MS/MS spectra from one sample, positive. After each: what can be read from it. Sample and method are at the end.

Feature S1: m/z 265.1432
msms = [(55.935, 39), (81.070, 37, "C6H9+"), (93.070, 39, "C7H9+"), (99.044, 46, "C5H7O2+"), (107.086, 38, "C8H11+"), (119.086, 34, "C9H11+"), (121.101, 36), (147.044, 100, "C9H7O2+"), (149.096, 40, "C10H13O+"), (161.096, 40, "C11H13O+"), (199.055, 41), (201.050, 79), (204.969, 44), (239.026, 42), (243.044, 94), (245.040, 69), (256.940, 62), (257.036, 79)]
Call: Ion formula C15H21O4+; adduct and structure open. Observed at 160 s.

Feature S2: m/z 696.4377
msms = [(73.065, 4), (81.070, 5, "C6H9+"), (84.081, 13), (87.045, 16, "C4H7O2+"), (89.060, 100, "C4H9O2+"), (90.064, 4), (123.117, 13, "C9H15+"), (131.070, 4), (133.086, 41), (134.090, 4), (145.050, 6, "C6H9O4+"), (159.065, 5, "C7H11O4+"), (177.112, 6, "C8H17O4+"), (202.107, 20, "C9H16NO4+"), (216.123, 21, "C10H18NO4+"), (284.185, 8), (298.202, 5, "C16H28NO4+"), (485.287, 3)]
Call: Ion formula C30H66NO16+; adduct and structure open. Class: Organooxygen compounds. Observed at 167 s.

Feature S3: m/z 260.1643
msms = [(81.071, 2, "C6H9+"), (105.070, 2, "C8H9+"), (107.086, 2, "C8H11+"), (120.057, 4, "C8H8O+•"), (131.086, 3, "C10H11+"), (145.101, 3, "C11H13+"), (161.060, 2, "C10H9O2+ (C6H13N lost)"), (171.117, 4, "C13H15+ (C3H7NO2 lost)"), (173.132, 5, "C13H17+ (C3H5NO2 lost)"), (175.075, 2, "C11H11O2+ (C5H11N lost)"), (189.127, 2, "C13H17O+ (C3H5NO lost)"), (199.112, 3, "C14H15O+ (C2H7NO lost)"), (217.122, 11, "C14H17O2+ (C2H5N lost)"), (236.940, 6), (238.934, 2), (245.142, 2, "C15H19NO2+•"), (256.940, 5), (260.164, 100, "C16H22NO2+ precursor")]
Call: Ion formula C16H22NO2+; adduct and structure open. Observed at 172 s.

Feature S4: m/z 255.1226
msms = [(69.071, 44, "C5H9+"), (74.097, 56), (81.070, 76, "C6H9+"), (83.050, 38, "C5H7O+"), (93.070, 40, "C7H9+"), (95.086, 100, "C7H11+"), (98.097, 54), (99.044, 37, "C5H7O2+"), (107.086, 49, "C8H11+"), (111.080, 40, "C7H11O+"), (121.101, 36), (133.101, 48), (139.075, 66, "C8H11O2+"), (149.096, 35, "C10H13O+"), (157.086, 39, "C8H13O3+ (C5H6O2 lost)"), (173.132, 65), (191.106, 43), (234.886, 68)]
Call: Likely formula C13H18O5 ([M+H]+, ion C13H19O5+). Observed at 174 s.
Chance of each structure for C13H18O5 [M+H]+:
  CC12CCC3CCCC4CC(=O)OC(O1)C34OO2, p=0.15
  CC1CCC2CC(=O)OC3OC4CCC1C23OO4, p=0.08
  CC1=C2C(=O)OC3(CCCC3)C2(O)OOC1(C)C, p=0.07
  Striatisporin A, CC(C=CC=C(C)C(O)C(C)C(=O)O)=CC(=O)O, p=0.04
  not listed, p=0.66

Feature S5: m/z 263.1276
msms = [(81.070, 11, "C6H9+"), (93.070, 12, "C7H9+"), (105.070, 15, "C8H9+"), (107.086, 15, "C8H11+"), (119.086, 11, "C9H11+"), (131.086, 25, "C10H11+"), (143.085, 10, "C11H11+"), (145.101, 31, "C11H13+"), (171.117, 40, "C13H15+ (C2H4O4 lost)"), (173.097, 11, "C12H13O+ (C3H6O3 lost)"), (173.132, 45, "C13H17+ (C2H2O4 lost)"), (177.055, 11, "C10H9O3+ (C5H10O lost)"), (189.127, 18, "C13H17O+ (C2H2O3 lost)"), (199.111, 24, "C14H15O+ (CH2O2 + H2O lost)"), (205.050, 12, "C11H9O4+ (C4H10 lost)"), (217.122, 100, "C14H17O2+ (CH2O2 lost)"), (218.126, 15), (263.127, 32, "C15H19O4+ precursor")]
Call: Ion formula C15H19O4+; adduct and structure open. Observed at 176 s.

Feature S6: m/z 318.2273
msms = [(57.070, 9, "C4H9+"), (74.097, 100, "C4H12N+"), (81.070, 8, "C6H9+"), (95.086, 9, "C7H11+"), (105.070, 7, "C8H9+"), (107.086, 8, "C8H11+"), (109.101, 8, "C8H13+"), (119.086, 8, "C9H11+"), (151.038, 8, "C8H7O3+"), (157.101, 7, "C12H13+"), (159.117, 9, "C12H15+"), (177.054, 8), (203.106, 8), (213.127, 8), (215.108, 10), (229.122, 9), (275.128, 15), (301.069, 8)]
Call: Ion formula C16H32NO5+; adduct and structure open. This ion alone may not settle the call. Observed at 176 s.

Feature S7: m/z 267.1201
msms = [(74.097, 35), (81.071, 28, "C6H9+"), (93.070, 26, "C7H9+"), (95.086, 28, "C7H11+"), (105.070, 24, "C8H9+"), (107.086, 41, "C8H11+"), (109.065, 20, "C7H9O+"), (119.086, 20, "C9H11+"), (121.101, 19), (123.080, 21, "C8H11O+"), (133.101, 28), (161.097, 23, "C11H13O+"), (165.089, 41, "C8H14NaO2+"), (203.106, 22), (205.123, 20), (221.117, 25), (256.940, 39), (267.120, 100, "C12H20NaO5+ precursor")]
Call: Ion formula C12H20NaO5+; adduct and structure open. This ion alone may not settle the call. Observed at 177 s.

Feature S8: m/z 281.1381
msms = [(74.097, 17), (81.071, 11, "C6H9+"), (93.070, 12, "C7H9+"), (105.070, 11, "C8H9+"), (107.086, 16, "C8H11+"), (119.086, 12, "C9H11+"), (131.085, 18, "C10H11+"), (145.101, 19, "C11H13+"), (171.117, 26, "C13H15+"), (173.132, 34, "C13H17+"), (175.111, 10, "C12H15O+"), (189.127, 18, "C13H17O+ (C2H4O4 lost)"), (199.111, 15, "C14H15O+ (CH6O4 lost)"), (217.122, 100, "C14H17O2+ (CH2O2 + H2O lost)"), (218.126, 18), (245.117, 10, "C15H17O3+ (2 H2O lost)"), (263.128, 24, "C15H19O4+ (H2O lost)"), (281.137, 21, "C15H21O5+ precursor")]
Call: Likely formula C15H20O5 ([M+H]+, ion C15H21O5+). Observed at 178 s.

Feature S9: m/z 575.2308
msms = [(74.097, 12), (89.060, 10, "C4H9O2+"), (133.086, 5), (165.033, 17), (173.039, 14), (191.050, 37), (195.063, 10, "C8H12NaO4+"), (207.044, 9), (213.073, 16), (215.048, 12), (221.059, 6), (221.081, 12, "C12H13O4+"), (233.060, 66, "C16H9O2+"), (299.110, 100, "C12H20NaO7+"), (300.113, 14), (301.083, 7), (319.096, 13), (387.122, 12)]
Call: Likely formula C12H20O7 ([2M+Na]+, ion C24H40NaO14+). This ion alone may not settle the call. Observed at 182 s.

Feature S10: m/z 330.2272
msms = [(55.935, 10), (57.071, 9, "C4H9+"), (69.034, 11, "C4H5O+"), (72.938, 10), (74.097, 100, "C4H12N+"), (90.948, 17), (113.976, 11), (116.964, 18), (131.987, 9), (134.974, 9), (158.974, 7), (175.976, 11), (176.985, 25), (193.987, 7), (203.000, 8), (220.001, 7), (245.011, 8), (303.887, 8)]
Call: Ion formula C17H32NO5+; adduct and structure open. Observed at 184 s.

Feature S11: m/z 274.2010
msms = [(55.935, 1), (57.071, 1), (69.034, 100, "C4H5O+"), (74.097, 9), (81.070, 1), (87.045, 99, "C4H7O2+"), (105.055, 23, "C4H9O3+"), (155.070, 5), (157.101, 1), (173.081, 2), (187.111, 1), (226.894, 2), (229.122, 1), (230.943, 7), (231.100, 1), (231.138, 1), (236.940, 1), (246.937, 5)]
Call: Likely formula C14H24O4 ([M+NH4]+, ion C14H28NO4+). Observed at 185 s.

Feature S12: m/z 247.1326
msms = [(55.935, 60), (93.070, 44, "C7H9+"), (97.065, 43, "C6H9O+"), (105.070, 44, "C8H9+"), (107.086, 41, "C8H11+"), (119.086, 48, "C9H11+"), (131.085, 48, "C10H11+"), (145.101, 41, "C11H13+"), (159.117, 100, "C12H15+ (C3H4O3 lost)"), (161.096, 55, "C11H13O+ (C4H6O2 lost)"), (175.112, 58, "C12H15O+ (C3H4O2 lost)"), (189.091, 48, "C12H13O2+ (C3H6O lost)"), (203.106, 88, "C13H15O2+ (C2H4O lost)"), (203.912, 47), (207.060, 44), (222.961, 79), (224.927, 81), (247.133, 42, "C15H19O3+ precursor")]
Call: Ion formula C15H19O3+; adduct and structure open. Observed at 187 s.

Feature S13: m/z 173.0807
msms = [(56.050, 3), (57.034, 23, "C3H5O+"), (69.034, 100, "C4H5O+"), (70.037, 4), (87.044, 25, "C4H7O2+ (C4H6O2 lost)"), (104.071, 6), (105.070, 4), (106.992, 12), (119.086, 5), (122.019, 13), (125.003, 16), (128.071, 5), (131.086, 8), (132.080, 5), (146.081, 10), (148.097, 10), (149.940, 4), (150.014, 19)]
Call: Ion formula C8H13O4+; adduct and structure open. Observed at 187 s.

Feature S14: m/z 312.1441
msms = [(57.071, 8, "C4H9+"), (73.065, 44, "C4H9O+"), (74.097, 100), (89.060, 8, "C4H9O2+"), (107.050, 9, "C7H7O+"), (107.086, 8, "C8H11+"), (117.091, 29, "C6H13O2+"), (133.065, 25, "C9H9O+"), (137.060, 10, "C8H9O2+"), (159.117, 17, "C12H15+"), (175.112, 19, "C12H15O+"), (187.112, 38, "C13H15O+"), (203.107, 23, "C13H15O2+"), (221.117, 14, "C13H17O3+ (C2H5NO3 lost)"), (231.101, 47, "C14H15O3+ (CH7NO3 lost)"), (249.112, 18, "C14H17O4+ (CH5NO2 lost)"), (267.124, 9), (277.108, 12, "C15H17O5+ (H2O + NH3 lost)")]
Call: Ion formula C15H22NO6+; adduct and structure open. Observed at 195 s.

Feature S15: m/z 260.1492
msms = [(69.071, 16, "C5H9+"), (85.029, 100, "C4H5O2+"), (97.065, 57, "C6H9O+"), (132.102, 17), (141.091, 38, "C8H13O2+"), (157.122, 17, "C9H17O2+"), (159.117, 15), (171.117, 22), (175.112, 16), (189.127, 15), (197.117, 32, "C11H17O3+ (CH5NO2 lost)"), (215.107, 22), (215.143, 21), (217.122, 23), (225.111, 19), (235.133, 18), (236.941, 34), (256.940, 16)]
Call: Likely formula C12H18O5 ([M+NH4]+, ion C12H22NO5+). Class: Keto acids and derivatives. Observed at 201 s.

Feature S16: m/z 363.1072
msms = [(74.097, 73), (107.049, 11, "C7H7O+"), (119.085, 7, "C9H11+"), (121.065, 13, "C8H9O+"), (135.044, 10, "C8H7O2+"), (137.060, 12, "C8H9O2+"), (149.060, 34, "C9H9O2+"), (151.039, 100, "C8H7O3+"), (152.042, 10), (153.055, 9, "C8H9O3+"), (165.055, 7, "C9H9O3+"), (167.070, 10, "C9H11O3+"), (177.054, 11, "C10H9O3+"), (178.062, 40, "C10H10O3+•"), (196.073, 14, "C10H12O4+•"), (259.016, 7), (303.157, 11), (347.146, 10)]
Call: Likely formula C18H18O8 ([M+H]+, ion C18H19O8+). Observed at 202 s.
Chance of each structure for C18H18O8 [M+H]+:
  COc1cc(C(=O)C(CO)Oc2ccc(C(=O)O)cc2OC)ccc1O (in silico), p=0.12
  COc1cc(C(=O)O)ccc1OC(C)Oc1ccc(C(=O)O)cc1OC, p=0.04
  not listed, p=0.84

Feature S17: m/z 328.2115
msms = [(57.071, 8, "C4H9+"), (74.097, 100), (75.100, 4), (81.070, 5, "C6H9+"), (95.086, 4, "C7H11+"), (107.086, 8, "C8H11+"), (109.101, 4, "C8H13+"), (123.117, 4, "C9H15+"), (135.080, 4, "C9H11O+"), (147.080, 4, "C10H11O+"), (149.096, 5, "C10H13O+"), (187.112, 8), (203.106, 8), (249.112, 4), (273.031, 8), (293.036, 10), (311.047, 17), (311.137, 9)]
Call: Ion formula C17H30NO5+; adduct and structure open. Observed at 203 s.

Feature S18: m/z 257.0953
msms = [(57.071, 14, "C4H9+"), (74.097, 20, "C4H12N+"), (120.045, 13, "C7H6NO+"), (121.029, 5, "C7H5O2+"), (184.006, 100, "C7H6NO3S+ (C4H11N lost)"), (185.009, 9), (186.001, 5), (203.049, 3), (213.035, 4), (213.071, 4), (213.127, 3), (221.061, 5), (231.081, 8, "C9H15N2O3S+ (C2H2 lost)"), (236.941, 4), (240.069, 69, "C11H14NO3S+ (NH3 lost)"), (241.067, 22), (242.065, 5), (249.091, 5)]
Call: Likely formula C11H16N2O3S ([M+H]+, ion C11H17N2O3S+). Observed at 208 s.

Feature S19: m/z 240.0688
msms = [(55.935, 4), (57.071, 25, "C4H9+"), (81.070, 4, "C6H9+"), (99.045, 3), (107.086, 6, "C8H11+"), (109.102, 4), (120.045, 11, "C7H6NO+"), (121.029, 3), (125.096, 5, "C8H13O+"), (171.081, 4), (184.006, 100, "C7H6NO3S+ (C4H8 lost)"), (185.009, 9), (185.999, 5), (187.005, 4), (196.932, 8), (197.133, 4), (219.949, 6), (240.069, 37, "C11H14NO3S+ precursor")]
Call: Likely formula C11H13NO3S ([M+H]+, ion C11H14NO3S+). Observed at 209 s.

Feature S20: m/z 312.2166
msms = [(57.071, 10, "C4H9+"), (74.097, 100), (95.086, 5, "C7H11+"), (107.086, 8, "C8H11+"), (109.101, 6, "C8H13+"), (119.085, 5, "C9H11+"), (121.102, 5), (133.065, 5, "C9H9O+"), (145.102, 4, "C11H13+"), (159.117, 6, "C12H15+"), (167.106, 7, "C10H15O2+"), (181.085, 5, "C10H13O3+"), (187.112, 20), (205.122, 5), (215.107, 5), (217.793, 5), (233.117, 14), (279.122, 6)]
Call: Ion formula C17H30NO4+; adduct and structure open. Observed at 210 s.

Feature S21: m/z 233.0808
msms = [(105.070, 18, "C8H9+"), (119.086, 18, "C9H11+"), (129.070, 16, "C10H9+"), (145.101, 16, "C11H13+ (C2O4 lost)"), (147.081, 15, "C10H11O+ (C3H2O3 lost)"), (159.117, 17), (170.914, 20), (174.068, 17, "C11H10O2+•"), (175.075, 100, "C11H11O2+ (C2H2O2 lost)"), (175.112, 21), (187.075, 39, "C12H11O2+ (CH2O2 lost)"), (187.111, 16), (188.925, 30), (189.091, 26, "C12H13O2+ (CO2 lost)"), (189.128, 18), (193.930, 51), (211.941, 62), (233.080, 22, "C13H13O4+ precursor")]
Call: Ion formula C13H13O4+; adduct and structure open. Observed at 212 s.

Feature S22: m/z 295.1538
msms = [(74.097, 39), (81.071, 15, "C6H9+"), (95.050, 15, "C6H7O+"), (95.086, 21, "C7H11+"), (101.060, 20, "C5H9O2+"), (107.086, 15, "C8H11+"), (113.060, 22, "C6H9O2+"), (121.101, 56), (129.055, 18, "C6H9O3+"), (139.112, 23, "C9H15O+"), (141.055, 64, "C7H9O3+"), (145.101, 14, "C11H13+"), (159.117, 36, "C12H15+"), (167.107, 22, "C10H15O2+"), (185.133, 13, "C14H17+"), (249.148, 100, "C15H21O3+ (CH2O2 lost)"), (250.151, 19), (295.152, 16, "C16H23O5+ precursor")]
Call: Likely formula C16H22O5 ([M+H]+, ion C16H23O5+). Observed at 220 s.
Chance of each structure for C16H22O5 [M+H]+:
  Oidiolactone e, CC1(C(=O)O)CCCC2(C)C3CC(=O)OCC3(O)C=CC12, p=0.10
  not listed, p=0.90

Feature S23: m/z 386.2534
msms = [(57.071, 9, "C4H9+"), (74.097, 99, "C4H12N+"), (95.086, 11, "C7H11+"), (107.049, 50, "C7H7O+"), (109.101, 25, "C8H13+"), (121.065, 15, "C8H9O+"), (133.065, 23, "C9H9O+"), (147.080, 100, "C10H11O+"), (148.084, 11), (159.080, 20, "C11H11O+"), (173.096, 8, "C12H13O+"), (229.159, 56), (230.162, 11), (251.180, 8, "C19H23+"), (269.189, 17), (275.164, 76, "C17H23O3+"), (276.167, 18), (315.195, 26, "C20H27O3+ (H9NO3 lost)")]
Call: Ion formula C20H36NO6+; adduct and structure open. This ion alone may not settle the call. Observed at 225 s.

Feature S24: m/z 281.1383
msms = [(74.097, 67), (81.070, 31, "C6H9+"), (95.086, 30, "C7H11+"), (105.070, 27, "C8H9+"), (107.086, 37, "C8H11+"), (109.101, 22, "C8H13+"), (119.086, 30, "C9H11+"), (147.117, 34, "C11H15+"), (157.101, 23, "C12H13+"), (171.116, 29), (173.132, 22, "C13H17+"), (175.112, 58, "C12H15O+"), (189.127, 46, "C13H17O+ (C2H4O4 lost)"), (199.112, 55, "C14H15O+ (CH6O4 lost)"), (217.122, 100, "C14H17O2+ (CH2O2 + H2O lost)"), (221.116, 27), (235.132, 48), (263.127, 97, "C15H19O4+ (H2O lost)")]
Call: Likely formula C15H20O5 ([M+H]+, ion C15H21O5+). Observed at 227 s.

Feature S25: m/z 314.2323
msms = [(57.070, 11, "C4H9+"), (74.097, 100), (81.070, 6, "C6H9+"), (95.086, 7, "C7H11+"), (107.086, 7, "C8H11+"), (109.102, 6, "C8H13+"), (120.056, 11), (121.028, 7, "C7H5O2+"), (121.101, 5), (147.080, 8, "C10H11O+"), (149.060, 5, "C9H9O2+"), (149.096, 9, "C10H13O+"), (187.112, 22), (199.111, 6), (227.143, 6), (269.153, 5), (269.189, 6), (271.169, 6)]
Call: Ion formula C17H32NO4+; adduct and structure open. Observed at 233 s.

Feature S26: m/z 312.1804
msms = [(57.071, 11, "C4H9+"), (74.097, 100), (81.070, 8, "C6H9+"), (95.086, 8, "C7H11+"), (107.086, 9, "C8H11+"), (121.101, 10), (147.080, 8, "C10H11O+"), (171.116, 8, "C13H15+"), (185.132, 8, "C14H17+"), (187.112, 21, "C13H15O+"), (203.143, 8, "C14H19O+"), (213.127, 12, "C15H17O+ (CH9NO4 lost)"), (217.122, 8, "C14H17O2+ (C2H9NO3 lost)"), (231.138, 37, "C15H19O2+ (CH7NO3 lost)"), (232.141, 8), (249.148, 15, "C15H21O3+ (CH5NO2 lost)"), (259.133, 14, "C16H19O3+ (2 H2O + NH3 lost)"), (277.144, 18, "C16H21O4+ (H2O + NH3 lost)")]
Call: Ion formula C16H26NO5+; adduct and structure open. Observed at 235 s.

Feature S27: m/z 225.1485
msms = [(81.071, 12, "C6H9+"), (93.070, 11, "C7H9+"), (95.086, 12, "C7H11+"), (105.070, 30, "C8H9+"), (107.086, 17, "C8H11+"), (119.086, 19, "C9H11+"), (121.101, 14), (123.081, 7, "C8H11O+"), (125.060, 7, "C7H9O2+"), (145.101, 8, "C11H13+ (C2H8O3 lost)"), (147.117, 100, "C11H15+ (C2H6O3 lost)"), (148.120, 14), (161.133, 40, "C12H17+ (CH2O2 + H2O lost)"), (165.127, 28, "C11H17O+ (C2H4O2 lost)"), (189.128, 21, "C13H17O+ (2 H2O lost)"), (204.969, 21), (207.138, 36, "C13H19O2+ (H2O lost)"), (225.145, 7)]
Call: Likely formula C13H20O3 ([M+H]+, ion C13H21O3+). Observed at 244 s.

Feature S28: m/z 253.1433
msms = [(81.034, 19, "C5H5O+"), (81.070, 24, "C6H9+"), (83.050, 29, "C5H7O+"), (93.070, 18, "C7H9+"), (95.086, 25, "C7H11+"), (105.070, 35, "C8H9+"), (107.086, 27, "C8H11+"), (119.086, 29, "C9H11+"), (121.101, 24), (133.101, 25), (147.117, 100, "C11H15+"), (161.133, 40, "C12H17+ (C2H4O4 lost)"), (165.127, 22, "C11H17O+ (C3H4O3 lost)"), (189.127, 34, "C13H17O+ (CH2O2 + H2O lost)"), (195.137, 20, "C12H19O2+ (C2H2O2 lost)"), (207.138, 46, "C13H19O2+ (CH2O2 lost)"), (217.123, 24, "C14H17O2+ (2 H2O lost)"), (237.021, 41)]
Call: Likely formula C14H20O4 ([M+H]+, ion C14H21O4+). Observed at 244 s.
Chance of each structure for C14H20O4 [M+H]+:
  CC1CCC2CC(=O)OC3OC4(C)CCC1C23O4, p=0.15
  CC1CCC2CC(=O)OC2C2(C)C(=O)CCC12O, p=0.11
  CC1CCC2(C)CC3(CC=O)OC(OC3=O)C12C, p=0.05
  CC1CC2OC(=O)CC2CC2(C)COC(=O)CC12, p=0.03
  not listed, p=0.66

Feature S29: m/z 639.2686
msms = [(74.097, 6, "C4H12N+"), (102.092, 2), (219.252, 3), (219.278, 6), (239.058, 17, "C14H9NO3+•"), (240.062, 2), (255.032, 2), (257.069, 100), (257.101, 2), (258.074, 13), (273.043, 5), (275.080, 44, "C15H10F3N2+"), (276.084, 3), (280.086, 4), (439.100, 3), (439.164, 44, "C25H22F3N2O2+"), (440.167, 12), (441.166, 3)]
Call: Level 4: C35H37F3N2O6 | [M+H]+. Observed at 245 s.

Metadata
Source given for the study: environmental samples
Instrument: Q Exactive HF
Preparation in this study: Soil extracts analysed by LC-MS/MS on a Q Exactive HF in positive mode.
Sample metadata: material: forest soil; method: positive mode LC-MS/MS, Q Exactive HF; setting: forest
Study: Tuebingen Forest Soil Meta-Metabolome
Keywords: Soil, Meta-Metabolome
MassIVE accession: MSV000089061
